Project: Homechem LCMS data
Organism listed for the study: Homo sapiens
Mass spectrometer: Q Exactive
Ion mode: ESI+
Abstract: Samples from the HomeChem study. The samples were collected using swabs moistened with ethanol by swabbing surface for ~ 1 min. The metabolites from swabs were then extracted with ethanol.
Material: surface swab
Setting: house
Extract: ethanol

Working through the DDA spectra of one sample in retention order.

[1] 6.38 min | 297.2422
[183.138, 100] (C11H19O2+ loss of C7H14O), [161.096, 67] (C11H13O+ loss of C7H20O2), [95.085, 36] (C7H11+),
[81.070, 30] (C6H9+), [109.101, 21] (C8H13+ loss of C10H20O3), [279.232, 21] (C18H31O2+ loss of H2O),
[251.237, 18] (C17H31O+ loss of CH2O2), [93.070, 18] (C7H9+), [153.127, 17] (C10H17O+ loss of C8H16O2),
[121.101, 16] (C9H13+ loss of C9H20O3)
Result: Ion formula C18H33O3+; adduct and structure open. Estimated probability 1.00.

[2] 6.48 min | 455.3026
[89.060, 100] (C4H9O2+), [151.096, 44] (C6H15O4+), [133.086, 21],
[85.101, 12] (C6H13+), [375.345, 6] (C22H47O4+ loss of SO3), [107.085, 5] (C8H11+),
[107.070, 5] (C4H11O3+), [95.085, 4], [97.101, 3],
[81.070, 3]
Result: Ion formula C22H47O7S+; adduct and structure open. Another ion of the same compound would help confirm this. Estimated probability 0.91.

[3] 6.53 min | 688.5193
[89.060, 100] (C4H9O2+), [133.086, 37], [85.101, 16] (C6H13+),
[177.112, 11] (C8H17O4+), [87.044, 9] (C4H7O2+), [117.091, 7] (C6H13O2+),
[257.248, 3], [688.521, 3] (C34H74NO12+ precursor), [97.101, 3],
[301.273, 3]
Result: Ion C34H74NO12+, likely [M+NH4]+ of C34H70O12; structure open. Class: Organooxygen compounds. Estimated probability 0.99.
Candidates for C34H70O12 [M+NH4]+, with the chance of each: CCCCCCCCCCCCOCCOCCOCCOCCOCCOCCOCCOCCOCCOCCOCCO: 0.46; CCCCCCCCCCOCC(C)OCC(C)OCCOCCOCCOCCOCCOCCOCCOCCOCCO (in silico): 0.06; not listed: 0.48
